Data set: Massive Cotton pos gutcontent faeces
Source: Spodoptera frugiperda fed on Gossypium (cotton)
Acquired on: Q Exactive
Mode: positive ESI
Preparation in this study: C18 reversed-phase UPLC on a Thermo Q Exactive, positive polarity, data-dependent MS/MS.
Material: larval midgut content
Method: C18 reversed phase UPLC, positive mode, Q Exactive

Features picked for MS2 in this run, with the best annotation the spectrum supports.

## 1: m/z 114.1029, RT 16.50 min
- 114.1029 ... 100.0 [C5H12N3+ (precursor)]
- 97.0765 ... 5.9 [C5H9N2+ loss of NH3]
- 91.0579 ... 4.1
- 91.0016 ... 8.6
- 81.9963 ... 7.8
- 73.0475 ... 7.3
- 72.9377 ... 3.6
- 72.0815 ... 28.9 [C4H10N+ loss of CH2N2]
- 70.0658 ... 6.3 [C4H8N+ loss of CH4N2]
- 56.0647 ... 3.6
- 55.0550 ... 3.9 [C4H7+ loss of CH5N3]
Annotation: The ion is C5H12N3+.
Chance of each structure for C5H11N3 [M+H]+: 0.16 pyrrolidine-1-carboximidamide, N=C(N)N1CCCC1; 0.03 4,5-dimethyl-4,5-dihydro-1H-imidazol-2-amine, CC1N=C(N)NC1C; 0.03 4,5,6,7-tetrahydro-1H-1,3-diazepin-2-amine, NC1=NCCCCN1; 0.78 something else

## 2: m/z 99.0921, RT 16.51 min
- 99.0922 ... 95.9 [C5H11N2+ (precursor)]
- 82.0657 ... 82.9 [C5H8N+ loss of NH3]
- 82.0294 ... 5.1
- 81.0453 ... 43.2
- 72.0451 ... 38.6
- 71.0610 ... 6.0 [C3H7N2+ loss of C2H4]
- 58.0659 ... 20.0 [C3H8N+ loss of C2H3N]
- 58.0294 ... 27.0
- 57.0454 ... 33.9 [C2H5N2+ loss of C3H6]
- 56.0502 ... 100.0 [C3H6N+ loss of C2H5N]
- 54.0346 ... 4.2 [C3H4N+ loss of C2H7N]
Annotation: The ion is C5H11N2+.

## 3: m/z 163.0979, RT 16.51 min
- 163.0979 ... 100.0 [C8H11N4+ (precursor)]
- 149.8311 ... 4.9
- 148.0157 ... 4.4
- 146.0716 ... 9.7 [C8H8N3+ loss of NH3]
- 143.1231 ... 4.7
- 140.0820 ... 5.6
- 136.0873 ... 9.8 [C7H10N3+ loss of HCN]
- 123.0794 ... 12.4 [C6H9N3+•]
- 122.0715 ... 52.6 [C6H8N3+ loss of C2H3N]
- 120.0561 ... 6.9 [C6H6N3+ loss of C2H5N]
- 109.9792 ... 4.6
- 107.0857 ... 5.2
- 95.0611 ... 7.4 [C5H7N2+ loss of C3H4N2]
- 89.0600 ... 5.0
- 87.8857 ... 4.0
- 83.0609 ... 5.1 [C4H7N2+ loss of C4H4N2]
- 81.0452 ... 13.4 [C4H5N2+ loss of C4H6N2]
- 70.0200 ... 3.5
- 57.0706 ... 6.0 [C4H9+ loss of C4H2N4]
- 54.9737 ... 3.9
Annotation: The ion is C8H11N4+.

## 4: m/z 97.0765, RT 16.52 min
- 97.0765 ... 100.0 [C5H9N2+ (precursor)]
- 82.0532 ... 2.6
- 80.0501 ... 5.2 [C5H6N+ loss of NH3]
- 70.0658 ... 10.0 [C4H8N+ loss of HCN]
- 69.0453 ... 1.1 [C3H5N2+ loss of C2H4]
- 68.0503 ... 1.6 [C4H6N+ loss of CH3N]
- 59.0871 ... 0.8
- 57.0580 ... 1.0
- 56.0502 ... 18.4 [C3H6N+ loss of C2H3N]
- 54.0346 ... 1.0 [C3H4N+ loss of C2H5N]
Annotation: The ion is C5H9N2+.

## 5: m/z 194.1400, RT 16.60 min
- 194.1401 ... 100.0 [C9H16N5+ (precursor)]
- 177.1138 ... 18.4
- 171.0139 ... 7.8
- 153.1138 ... 32.5 [C7H13N4+ loss of C2H3N]
- 151.0982 ... 21.9 [C7H11N4+ loss of C2H5N]
- 149.0826 ... 6.2 [C7H9N4+ loss of C2H7N]
- 136.0869 ... 14.6 [C7H10N3+ loss of C2H6N2]
- 135.0439 ... 12.2
- 133.9864 ... 4.3
- 126.1028 ... 7.3 [C6H12N3+ loss of C3H4N2]
- 114.1031 ... 4.7 [C5H12N3+ loss of C4H4N2]
- 112.0874 ... 14.4 [C5H10N3+ loss of C4H6N2]
- 111.9685 ... 7.6
- 111.0920 ... 13.8 [C6H11N2+ loss of C3H5N3]
- 110.0718 ... 7.3 [C5H8N3+ loss of C4H8N2]
- 100.0646 ... 4.8
- 72.0450 ... 8.3
- 51.0339 ... 3.8
Annotation: The ion is C9H16N5+.
